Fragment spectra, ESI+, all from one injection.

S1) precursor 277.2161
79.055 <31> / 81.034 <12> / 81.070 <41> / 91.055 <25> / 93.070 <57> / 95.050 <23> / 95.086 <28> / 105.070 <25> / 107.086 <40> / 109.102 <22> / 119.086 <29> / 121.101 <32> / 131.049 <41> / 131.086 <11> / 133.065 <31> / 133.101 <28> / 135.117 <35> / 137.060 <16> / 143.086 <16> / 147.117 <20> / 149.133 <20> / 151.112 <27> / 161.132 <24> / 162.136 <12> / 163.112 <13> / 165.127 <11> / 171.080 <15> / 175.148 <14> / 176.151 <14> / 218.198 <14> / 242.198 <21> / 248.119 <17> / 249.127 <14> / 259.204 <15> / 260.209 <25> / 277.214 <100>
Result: [M+H]+ of C18H28O2. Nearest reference: FA 18:4; the fit is partial. Class: fatty acid. RT 601 s.
Peak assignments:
  m/z 79.055 C6H7+
  m/z 81.034 C5H5O+
  m/z 81.070 C6H9+
  m/z 91.055 C7H7+
  m/z 93.070 C7H9+
  m/z 95.050 C6H7O+
  m/z 95.086 C7H11+
  m/z 105.070 C8H9+
  m/z 107.086 C8H11+
  m/z 109.102 C8H13+
  m/z 119.086 C9H11+
  m/z 121.101 C9H13+
  m/z 131.086 C10H11+
  m/z 133.101 C10H13+
  m/z 135.117 C10H15+
  m/z 143.086 C11H11+
  m/z 147.117 C11H15+
  m/z 149.133 C11H17+
  m/z 151.112 C10H15O+
  m/z 161.132 C12H17+
  m/z 165.127 C11H17O+
  m/z 175.148 C13H19+
  m/z 277.214 C18H29O2+ precursor

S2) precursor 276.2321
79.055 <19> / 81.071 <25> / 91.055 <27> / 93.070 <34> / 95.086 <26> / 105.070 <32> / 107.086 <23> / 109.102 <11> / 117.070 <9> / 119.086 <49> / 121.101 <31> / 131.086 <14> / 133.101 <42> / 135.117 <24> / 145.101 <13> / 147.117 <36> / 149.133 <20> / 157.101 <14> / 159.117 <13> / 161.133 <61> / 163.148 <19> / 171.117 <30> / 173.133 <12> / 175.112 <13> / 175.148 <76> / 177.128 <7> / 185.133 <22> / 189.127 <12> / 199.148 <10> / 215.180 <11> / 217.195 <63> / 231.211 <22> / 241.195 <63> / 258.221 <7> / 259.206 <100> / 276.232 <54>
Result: The ion is C18H30NO+. Estimated probability 0.98. RT 593 s.
Peak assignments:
  m/z 79.055 C6H7+
  m/z 81.071 C6H9+
  m/z 91.055 C7H7+
  m/z 93.070 C7H9+
  m/z 95.086 C7H11+
  m/z 105.070 C8H9+
  m/z 107.086 C8H11+
  m/z 109.102 C8H13+
  m/z 117.070 C9H9+
  m/z 119.086 C9H11+
  m/z 121.101 C9H13+
  m/z 131.086 C10H11+
  m/z 133.101 C10H13+
  m/z 135.117 C10H15+
  m/z 145.101 C11H13+
  m/z 147.117 C11H15+
  m/z 149.133 C11H17+
  m/z 159.117 C12H15+
  m/z 161.133 C12H17+
  m/z 163.148 C12H19+
  m/z 173.133 C13H17+
  m/z 175.112 C12H15O+
  m/z 175.148 C13H19+
  m/z 177.128 C12H17O+ (loss of C6H13N)
  m/z 189.127 C13H17O+ (loss of C5H13N)
  m/z 199.148 C15H19+ (loss of C3H11NO)
  m/z 215.180 C16H23+ (loss of C2H7NO)
  m/z 217.195 C16H25+ (loss of C2H5NO)
  m/z 231.211 C17H27+ (loss of CH3NO)
  m/z 241.195 C18H25+ (loss of H2O + NH3)
  m/z 258.221 C18H28N+ (loss of H2O)
  m/z 259.206 C18H27O+ (loss of NH3)
  m/z 276.232 C18H30NO+ precursor

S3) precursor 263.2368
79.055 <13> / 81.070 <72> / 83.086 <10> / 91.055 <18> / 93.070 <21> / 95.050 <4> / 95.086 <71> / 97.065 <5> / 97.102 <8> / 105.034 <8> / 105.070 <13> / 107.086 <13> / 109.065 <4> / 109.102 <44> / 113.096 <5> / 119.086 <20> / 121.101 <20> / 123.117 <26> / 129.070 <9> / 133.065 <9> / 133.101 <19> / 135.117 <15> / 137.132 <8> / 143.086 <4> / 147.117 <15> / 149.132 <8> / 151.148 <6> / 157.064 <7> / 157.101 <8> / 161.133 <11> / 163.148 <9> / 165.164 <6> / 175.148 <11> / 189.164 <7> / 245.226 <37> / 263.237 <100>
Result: The ion is C18H31O+. Estimated probability 1.00. RT 598 s.
Peak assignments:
  m/z 79.055 C6H7+
  m/z 81.070 C6H9+
  m/z 83.086 C6H11+
  m/z 91.055 C7H7+
  m/z 93.070 C7H9+
  m/z 95.050 C6H7O+
  m/z 95.086 C7H11+
  m/z 97.065 C6H9O+
  m/z 97.102 C7H13+
  m/z 105.070 C8H9+
  m/z 107.086 C8H11+
  m/z 109.065 C7H9O+
  m/z 109.102 C8H13+
  m/z 113.096 C7H13O+
  m/z 119.086 C9H11+
  m/z 121.101 C9H13+
  m/z 123.117 C9H15+
  m/z 133.101 C10H13+
  m/z 135.117 C10H15+
  m/z 137.132 C10H17+
  m/z 147.117 C11H15+
  m/z 149.132 C11H17+
  m/z 151.148 C11H19+
  m/z 161.133 C12H17+
  m/z 163.148 C12H19+
  m/z 165.164 C12H21+ (loss of C6H10O)
  m/z 175.148 C13H19+ (loss of C5H12O)
  m/z 189.164 C14H21+ (loss of C4H10O)
  m/z 245.226 C18H29+ (loss of H2O)
  m/z 263.237 C18H31O+ precursor

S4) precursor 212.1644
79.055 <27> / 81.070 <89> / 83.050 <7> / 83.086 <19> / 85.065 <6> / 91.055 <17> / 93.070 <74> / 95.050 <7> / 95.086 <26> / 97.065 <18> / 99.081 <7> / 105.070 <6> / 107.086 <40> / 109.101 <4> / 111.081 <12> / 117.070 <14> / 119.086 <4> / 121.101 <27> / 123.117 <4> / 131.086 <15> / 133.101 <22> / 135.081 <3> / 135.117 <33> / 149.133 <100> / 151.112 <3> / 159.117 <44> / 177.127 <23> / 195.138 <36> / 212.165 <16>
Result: The ion is C12H22NO2+. Estimated probability 1.00. RT 594 s.
Peak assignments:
  m/z 79.055 C6H7+
  m/z 81.070 C6H9+
  m/z 83.050 C5H7O+
  m/z 83.086 C6H11+
  m/z 85.065 C5H9O+
  m/z 91.055 C7H7+
  m/z 93.070 C7H9+
  m/z 95.050 C6H7O+
  m/z 95.086 C7H11+
  m/z 97.065 C6H9O+
  m/z 99.081 C6H11O+
  m/z 105.070 C8H9+
  m/z 107.086 C8H11+
  m/z 109.101 C8H13+
  m/z 111.081 C7H11O+
  m/z 117.070 C9H9+ (loss of C3H13NO2)
  m/z 121.101 C9H13+ (loss of C3H9NO2)
  m/z 131.086 C10H11+ (loss of C2H11NO2)
  m/z 133.101 C10H13+ (loss of C2H9NO2)
  m/z 135.117 C10H15+ (loss of C2H7NO2)
  m/z 149.133 C11H17+ (loss of CH5NO2)
  m/z 159.117 C12H15+ (loss of 2 H2O + NH3)
  m/z 177.127 C12H17O+ (loss of H2O + NH3)
  m/z 195.138 C12H19O2+ (loss of NH3)
  m/z 212.165 C12H22NO2+ precursor

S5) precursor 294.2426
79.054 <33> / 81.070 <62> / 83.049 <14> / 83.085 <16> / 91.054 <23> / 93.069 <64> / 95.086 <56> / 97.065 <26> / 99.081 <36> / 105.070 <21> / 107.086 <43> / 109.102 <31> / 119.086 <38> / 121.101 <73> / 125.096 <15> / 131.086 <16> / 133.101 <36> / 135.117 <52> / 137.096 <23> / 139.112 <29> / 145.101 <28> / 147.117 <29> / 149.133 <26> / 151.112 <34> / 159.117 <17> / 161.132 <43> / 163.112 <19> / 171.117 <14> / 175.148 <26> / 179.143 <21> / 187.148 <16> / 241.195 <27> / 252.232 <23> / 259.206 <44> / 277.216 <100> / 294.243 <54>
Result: The ion is C18H32NO2+. Estimated probability 0.97. RT 592 s.
Peak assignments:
  m/z 79.054 C6H7+
  m/z 81.070 C6H9+
  m/z 83.049 C5H7O+
  m/z 83.085 C6H11+
  m/z 91.054 C7H7+
  m/z 93.069 C7H9+
  m/z 95.086 C7H11+
  m/z 97.065 C6H9O+
  m/z 99.081 C6H11O+
  m/z 105.070 C8H9+
  m/z 107.086 C8H11+
  m/z 109.102 C8H13+
  m/z 119.086 C9H11+
  m/z 121.101 C9H13+
  m/z 125.096 C8H13O+
  m/z 131.086 C10H11+
  m/z 133.101 C10H13+
  m/z 135.117 C10H15+
  m/z 137.096 C9H13O+
  m/z 139.112 C9H15O+
  m/z 145.101 C11H13+
  m/z 147.117 C11H15+
  m/z 149.133 C11H17+
  m/z 151.112 C10H15O+
  m/z 159.117 C12H15+
  m/z 161.132 C12H17+
  m/z 163.112 C11H15O+
  m/z 175.148 C13H19+
  m/z 179.143 C12H19O+
  m/z 241.195 C18H25+ (loss of 2 H2O + NH3)
  m/z 252.232 C16H30NO+ (loss of C2H2O)
  m/z 259.206 C18H27O+ (loss of H2O + NH3)
  m/z 277.216 C18H29O2+ (loss of NH3)
  m/z 294.243 C18H32NO2+ precursor

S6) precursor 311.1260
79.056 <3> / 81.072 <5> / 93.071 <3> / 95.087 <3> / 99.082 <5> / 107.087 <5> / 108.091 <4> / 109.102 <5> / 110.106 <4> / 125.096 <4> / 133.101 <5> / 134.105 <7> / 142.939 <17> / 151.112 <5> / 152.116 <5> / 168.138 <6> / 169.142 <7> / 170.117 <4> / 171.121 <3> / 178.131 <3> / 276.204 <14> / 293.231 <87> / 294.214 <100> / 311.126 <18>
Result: Unknown. RT 577 s.

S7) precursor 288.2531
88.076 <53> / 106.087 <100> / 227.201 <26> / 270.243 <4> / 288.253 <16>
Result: [M+H]+ of C16H33NO3: Lauryl diethanolamide, CCCCCCCCCCCC(=O)N(CCO)CCO, or an isomer much like it. Class: Fatty Acyls. Estimated probability 0.99. RT 578 s.
Peak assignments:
  m/z 88.076 C4H10NO+
  m/z 106.087 C4H12NO2+
  m/z 227.201 C14H27O2+ (loss of C2H7NO)
  m/z 270.243 C16H32NO2+ (loss of H2O)
  m/z 288.253 C16H34NO3+ precursor
Chance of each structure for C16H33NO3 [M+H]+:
  0.16 Lauryl diethanolamide, CCCCCCCCCCCC(=O)N(CCO)CCO
  0.84 something else

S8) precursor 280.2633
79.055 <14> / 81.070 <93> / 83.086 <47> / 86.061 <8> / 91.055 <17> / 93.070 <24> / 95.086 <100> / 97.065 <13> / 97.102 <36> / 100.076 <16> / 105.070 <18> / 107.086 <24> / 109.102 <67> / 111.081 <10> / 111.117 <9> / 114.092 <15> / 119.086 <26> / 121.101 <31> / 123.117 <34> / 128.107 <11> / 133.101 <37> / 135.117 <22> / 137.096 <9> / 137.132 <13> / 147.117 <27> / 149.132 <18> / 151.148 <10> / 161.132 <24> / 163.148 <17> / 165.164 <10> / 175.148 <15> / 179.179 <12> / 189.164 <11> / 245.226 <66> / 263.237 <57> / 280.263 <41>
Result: The ion is C18H34NO+. Class: Fatty Acyls. Possibly formed in the source. Estimated probability 0.99. RT 600 s.
Peak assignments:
  m/z 79.055 C6H7+
  m/z 81.070 C6H9+
  m/z 83.086 C6H11+
  m/z 86.061 C4H8NO+
  m/z 91.055 C7H7+
  m/z 93.070 C7H9+
  m/z 95.086 C7H11+
  m/z 97.065 C6H9O+
  m/z 97.102 C7H13+
  m/z 100.076 C5H10NO+
  m/z 105.070 C8H9+
  m/z 107.086 C8H11+
  m/z 109.102 C8H13+
  m/z 111.081 C7H11O+
  m/z 111.117 C8H15+
  m/z 114.092 C6H12NO+
  m/z 119.086 C9H11+
  m/z 121.101 C9H13+
  m/z 123.117 C9H15+
  m/z 128.107 C7H14NO+
  m/z 133.101 C10H13+
  m/z 135.117 C10H15+
  m/z 137.096 C9H13O+
  m/z 137.132 C10H17+
  m/z 147.117 C11H15+
  m/z 149.132 C11H17+
  m/z 151.148 C11H19+
  m/z 163.148 C12H19+
  m/z 165.164 C12H21+
  m/z 179.179 C13H23+
  m/z 245.226 C18H29+ (loss of H2O + NH3)
  m/z 263.237 C18H31O+ (loss of NH3)
  m/z 280.263 C18H34NO+ precursor

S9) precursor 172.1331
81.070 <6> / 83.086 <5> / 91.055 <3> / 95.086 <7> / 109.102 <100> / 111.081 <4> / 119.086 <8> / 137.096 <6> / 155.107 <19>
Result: The ion is C9H18NO2+. Estimated probability 1.00. RT 599 s.
Peak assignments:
  m/z 81.070 C6H9+ (loss of C3H9NO2)
  m/z 83.086 C6H11+ (loss of C3H7NO2)
  m/z 95.086 C7H11+ (loss of C2H7NO2)
  m/z 109.102 C8H13+ (loss of CH5NO2)
  m/z 119.086 C9H11+ (loss of 2 H2O + NH3)
  m/z 137.096 C9H13O+ (loss of H2O + NH3)
  m/z 155.107 C9H15O2+ (loss of NH3)

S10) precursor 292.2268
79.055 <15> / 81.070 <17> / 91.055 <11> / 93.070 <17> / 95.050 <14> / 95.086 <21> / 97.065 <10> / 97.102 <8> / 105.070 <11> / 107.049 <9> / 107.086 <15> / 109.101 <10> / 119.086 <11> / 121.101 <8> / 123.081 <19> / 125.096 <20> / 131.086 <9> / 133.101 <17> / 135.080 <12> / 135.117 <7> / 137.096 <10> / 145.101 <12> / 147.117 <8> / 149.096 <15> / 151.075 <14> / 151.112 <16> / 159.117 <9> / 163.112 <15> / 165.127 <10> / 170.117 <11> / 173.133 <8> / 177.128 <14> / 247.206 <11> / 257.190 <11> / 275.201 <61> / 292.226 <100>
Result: The ion is C18H30NO2+. Estimated probability 0.97. RT 592 s.
Peak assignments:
  m/z 79.055 C6H7+
  m/z 81.070 C6H9+
  m/z 91.055 C7H7+
  m/z 93.070 C7H9+
  m/z 95.050 C6H7O+
  m/z 95.086 C7H11+
  m/z 97.065 C6H9O+
  m/z 97.102 C7H13+
  m/z 105.070 C8H9+
  m/z 107.049 C7H7O+
  m/z 107.086 C8H11+
  m/z 109.101 C8H13+
  m/z 119.086 C9H11+
  m/z 121.101 C9H13+
  m/z 123.081 C8H11O+
  m/z 125.096 C8H13O+
  m/z 131.086 C10H11+
  m/z 133.101 C10H13+
  m/z 135.080 C9H11O+
  m/z 135.117 C10H15+
  m/z 137.096 C9H13O+
  m/z 145.101 C11H13+
  m/z 147.117 C11H15+
  m/z 149.096 C10H13O+
  m/z 151.075 C9H11O2+
  m/z 151.112 C10H15O+
  m/z 159.117 C12H15+
  m/z 163.112 C11H15O+
  m/z 165.127 C11H17O+
  m/z 170.117 C9H16NO2+
  m/z 173.133 C13H17+
  m/z 177.128 C12H17O+
  m/z 247.206 C17H27O+ (loss of CH3NO)
  m/z 275.201 C18H27O2+ (loss of NH3)
  m/z 292.226 C18H30NO2+ precursor

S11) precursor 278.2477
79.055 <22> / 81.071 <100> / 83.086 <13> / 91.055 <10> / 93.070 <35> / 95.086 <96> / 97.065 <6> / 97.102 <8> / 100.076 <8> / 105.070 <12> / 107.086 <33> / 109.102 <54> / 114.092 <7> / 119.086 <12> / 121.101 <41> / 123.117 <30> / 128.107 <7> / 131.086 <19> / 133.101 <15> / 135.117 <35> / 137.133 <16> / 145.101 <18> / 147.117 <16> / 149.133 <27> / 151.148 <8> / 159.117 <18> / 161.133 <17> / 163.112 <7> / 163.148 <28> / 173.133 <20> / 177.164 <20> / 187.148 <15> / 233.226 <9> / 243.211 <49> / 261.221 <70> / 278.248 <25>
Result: The ion is C18H32NO+. Estimated probability 0.96. RT 600 s.
Peak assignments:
  m/z 79.055 C6H7+
  m/z 81.071 C6H9+
  m/z 83.086 C6H11+
  m/z 91.055 C7H7+
  m/z 93.070 C7H9+
  m/z 95.086 C7H11+
  m/z 97.065 C6H9O+
  m/z 97.102 C7H13+
  m/z 100.076 C5H10NO+
  m/z 105.070 C8H9+
  m/z 107.086 C8H11+
  m/z 109.102 C8H13+
  m/z 114.092 C6H12NO+
  m/z 119.086 C9H11+
  m/z 121.101 C9H13+
  m/z 123.117 C9H15+
  m/z 128.107 C7H14NO+
  m/z 131.086 C10H11+
  m/z 133.101 C10H13+
  m/z 135.117 C10H15+
  m/z 137.133 C10H17+
  m/z 145.101 C11H13+
  m/z 147.117 C11H15+
  m/z 149.133 C11H17+
  m/z 151.148 C11H19+
  m/z 161.133 C12H17+
  m/z 163.112 C11H15O+
  m/z 163.148 C12H19+
  m/z 177.164 C13H21+
  m/z 233.226 C17H29+ (loss of CH3NO)
  m/z 243.211 C18H27+ (loss of H2O + NH3)
  m/z 261.221 C18H29O+ (loss of NH3)
  m/z 278.248 C18H32NO+ precursor

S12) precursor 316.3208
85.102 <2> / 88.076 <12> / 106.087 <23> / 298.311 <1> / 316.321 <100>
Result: The ion is C19H42NO2+. Estimated probability 1.00. RT 599 s.
Peak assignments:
  m/z 85.102 C6H13+
  m/z 298.311 C19H40NO+ (loss of H2O)
  m/z 316.321 C19H42NO2+ precursor

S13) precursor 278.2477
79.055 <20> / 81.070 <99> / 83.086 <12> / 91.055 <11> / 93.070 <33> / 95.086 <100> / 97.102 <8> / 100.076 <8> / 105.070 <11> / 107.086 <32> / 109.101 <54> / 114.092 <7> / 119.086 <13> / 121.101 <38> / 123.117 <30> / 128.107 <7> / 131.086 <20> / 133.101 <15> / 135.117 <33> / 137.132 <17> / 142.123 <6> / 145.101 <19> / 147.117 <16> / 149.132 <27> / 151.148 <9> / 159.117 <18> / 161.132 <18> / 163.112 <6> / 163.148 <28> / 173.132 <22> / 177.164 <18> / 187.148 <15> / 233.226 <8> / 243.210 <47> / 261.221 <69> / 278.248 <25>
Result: The ion is C18H32NO+. Estimated probability 0.96. RT 587 s.
Peak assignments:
  m/z 79.055 C6H7+
  m/z 81.070 C6H9+
  m/z 83.086 C6H11+
  m/z 91.055 C7H7+
  m/z 93.070 C7H9+
  m/z 95.086 C7H11+
  m/z 97.102 C7H13+
  m/z 100.076 C5H10NO+
  m/z 105.070 C8H9+
  m/z 107.086 C8H11+
  m/z 109.101 C8H13+
  m/z 114.092 C6H12NO+
  m/z 119.086 C9H11+
  m/z 121.101 C9H13+
  m/z 123.117 C9H15+
  m/z 128.107 C7H14NO+
  m/z 131.086 C10H11+
  m/z 133.101 C10H13+
  m/z 135.117 C10H15+
  m/z 137.132 C10H17+
  m/z 142.123 C8H16NO+
  m/z 145.101 C11H13+
  m/z 147.117 C11H15+
  m/z 149.132 C11H17+
  m/z 151.148 C11H19+
  m/z 161.132 C12H17+
  m/z 163.112 C11H15O+
  m/z 163.148 C12H19+
  m/z 177.164 C13H21+
  m/z 233.226 C17H29+ (loss of CH3NO)
  m/z 243.210 C18H27+ (loss of H2O + NH3)
  m/z 261.221 C18H29O+ (loss of NH3)
  m/z 278.248 C18H32NO+ precursor

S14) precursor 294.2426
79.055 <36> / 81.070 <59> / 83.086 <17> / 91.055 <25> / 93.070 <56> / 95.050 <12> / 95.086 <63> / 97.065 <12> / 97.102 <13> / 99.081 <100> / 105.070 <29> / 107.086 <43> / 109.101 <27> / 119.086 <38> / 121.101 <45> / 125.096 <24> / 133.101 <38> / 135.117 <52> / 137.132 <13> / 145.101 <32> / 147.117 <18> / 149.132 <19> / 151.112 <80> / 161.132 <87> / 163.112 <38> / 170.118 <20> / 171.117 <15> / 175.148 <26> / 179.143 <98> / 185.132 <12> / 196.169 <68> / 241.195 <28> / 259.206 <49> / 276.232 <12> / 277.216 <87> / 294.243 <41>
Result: The ion is C18H32NO2+. Estimated probability 0.99. RT 597 s.
Peak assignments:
  m/z 79.055 C6H7+
  m/z 81.070 C6H9+
  m/z 83.086 C6H11+
  m/z 91.055 C7H7+
  m/z 93.070 C7H9+
  m/z 95.050 C6H7O+
  m/z 95.086 C7H11+
  m/z 97.065 C6H9O+
  m/z 97.102 C7H13+
  m/z 99.081 C6H11O+
  m/z 105.070 C8H9+
  m/z 107.086 C8H11+
  m/z 109.101 C8H13+
  m/z 119.086 C9H11+
  m/z 121.101 C9H13+
  m/z 125.096 C8H13O+
  m/z 133.101 C10H13+
  m/z 135.117 C10H15+
  m/z 137.132 C10H17+
  m/z 145.101 C11H13+
  m/z 147.117 C11H15+
  m/z 149.132 C11H17+
  m/z 151.112 C10H15O+
  m/z 161.132 C12H17+
  m/z 163.112 C11H15O+
  m/z 170.118 C9H16NO2+
  m/z 175.148 C13H19+
  m/z 179.143 C12H19O+
  m/z 196.169 C12H22NO+ (loss of C6H10O)
  m/z 241.195 C18H25+ (loss of 2 H2O + NH3)
  m/z 259.206 C18H27O+ (loss of H2O + NH3)
  m/z 277.216 C18H29O2+ (loss of NH3)
  m/z 294.243 C18H32NO2+ precursor

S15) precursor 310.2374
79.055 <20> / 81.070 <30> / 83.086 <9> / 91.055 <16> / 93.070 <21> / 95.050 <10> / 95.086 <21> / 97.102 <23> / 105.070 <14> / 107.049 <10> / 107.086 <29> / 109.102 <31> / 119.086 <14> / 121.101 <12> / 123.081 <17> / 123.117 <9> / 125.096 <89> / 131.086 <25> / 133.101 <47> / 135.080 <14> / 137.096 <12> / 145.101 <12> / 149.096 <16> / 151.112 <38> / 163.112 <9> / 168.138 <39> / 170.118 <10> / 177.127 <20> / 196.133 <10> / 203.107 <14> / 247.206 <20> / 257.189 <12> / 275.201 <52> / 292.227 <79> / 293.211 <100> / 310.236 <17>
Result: The ion is C18H32NO3+. Estimated probability 1.00. RT 591 s.
Peak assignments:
  m/z 79.055 C6H7+
  m/z 81.070 C6H9+
  m/z 83.086 C6H11+
  m/z 91.055 C7H7+
  m/z 93.070 C7H9+
  m/z 95.050 C6H7O+
  m/z 95.086 C7H11+
  m/z 97.102 C7H13+
  m/z 105.070 C8H9+
  m/z 107.049 C7H7O+
  m/z 107.086 C8H11+
  m/z 109.102 C8H13+
  m/z 119.086 C9H11+
  m/z 121.101 C9H13+
  m/z 123.081 C8H11O+
  m/z 123.117 C9H15+
  m/z 125.096 C8H13O+
  m/z 131.086 C10H11+
  m/z 133.101 C10H13+
  m/z 135.080 C9H11O+
  m/z 137.096 C9H13O+
  m/z 145.101 C11H13+
  m/z 149.096 C10H13O+
  m/z 151.112 C10H15O+
  m/z 163.112 C11H15O+
  m/z 168.138 C10H18NO+
  m/z 170.118 C9H16NO2+
  m/z 177.127 C12H17O+
  m/z 196.133 C11H18NO2+
  m/z 247.206 C17H27O+ (loss of CH5NO2)
  m/z 275.201 C18H27O2+ (loss of H2O + NH3)
  m/z 292.227 C18H30NO2+ (loss of H2O)
  m/z 293.211 C18H29O3+ (loss of NH3)
  m/z 310.236 C18H32NO3+ precursor

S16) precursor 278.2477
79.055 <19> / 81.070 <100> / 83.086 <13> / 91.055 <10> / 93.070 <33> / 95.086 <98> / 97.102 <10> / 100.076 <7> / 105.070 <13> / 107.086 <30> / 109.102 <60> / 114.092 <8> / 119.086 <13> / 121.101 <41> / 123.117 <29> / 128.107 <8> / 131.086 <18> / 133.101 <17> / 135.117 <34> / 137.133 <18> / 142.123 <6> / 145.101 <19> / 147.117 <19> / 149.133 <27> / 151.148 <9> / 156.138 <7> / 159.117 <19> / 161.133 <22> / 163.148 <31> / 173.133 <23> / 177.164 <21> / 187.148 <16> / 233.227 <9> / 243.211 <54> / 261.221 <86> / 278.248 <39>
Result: The ion is C18H32NO+. Estimated probability 0.96. RT 581 s.
Peak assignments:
  m/z 79.055 C6H7+
  m/z 81.070 C6H9+
  m/z 83.086 C6H11+
  m/z 91.055 C7H7+
  m/z 93.070 C7H9+
  m/z 95.086 C7H11+
  m/z 97.102 C7H13+
  m/z 100.076 C5H10NO+
  m/z 105.070 C8H9+
  m/z 107.086 C8H11+
  m/z 109.102 C8H13+
  m/z 114.092 C6H12NO+
  m/z 119.086 C9H11+
  m/z 121.101 C9H13+
  m/z 123.117 C9H15+
  m/z 128.107 C7H14NO+
  m/z 131.086 C10H11+
  m/z 133.101 C10H13+
  m/z 135.117 C10H15+
  m/z 137.133 C10H17+
  m/z 142.123 C8H16NO+
  m/z 145.101 C11H13+
  m/z 147.117 C11H15+
  m/z 149.133 C11H17+
  m/z 151.148 C11H19+
  m/z 156.138 C9H18NO+
  m/z 161.133 C12H17+
  m/z 163.148 C12H19+
  m/z 177.164 C13H21+
  m/z 233.227 C17H29+ (loss of CH3NO)
  m/z 243.211 C18H27+ (loss of H2O + NH3)
  m/z 261.221 C18H29O+ (loss of NH3)
  m/z 278.248 C18H32NO+ precursor

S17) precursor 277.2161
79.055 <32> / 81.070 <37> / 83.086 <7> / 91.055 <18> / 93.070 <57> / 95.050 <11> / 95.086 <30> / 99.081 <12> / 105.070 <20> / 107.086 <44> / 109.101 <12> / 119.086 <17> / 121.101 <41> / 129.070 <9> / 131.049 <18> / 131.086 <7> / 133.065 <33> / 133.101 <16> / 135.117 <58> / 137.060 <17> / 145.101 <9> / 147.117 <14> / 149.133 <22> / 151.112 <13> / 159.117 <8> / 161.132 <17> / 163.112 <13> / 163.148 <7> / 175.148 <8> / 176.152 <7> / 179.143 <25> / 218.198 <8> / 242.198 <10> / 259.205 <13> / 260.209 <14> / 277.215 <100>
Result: Unassigned. RT 594 s.

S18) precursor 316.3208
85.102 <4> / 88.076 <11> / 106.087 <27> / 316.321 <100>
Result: The ion is C19H42NO2+. Estimated probability 1.00. RT 588 s.
Peak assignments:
  m/z 85.102 C6H13+
  m/z 316.321 C19H42NO2+ precursor

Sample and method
Source given for the study: environmental samples
Acquired on: Q Exactive
Preparation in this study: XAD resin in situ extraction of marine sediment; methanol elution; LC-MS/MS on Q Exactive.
Run details: material: marine sediment; extract: XAD resin in situ extraction
Data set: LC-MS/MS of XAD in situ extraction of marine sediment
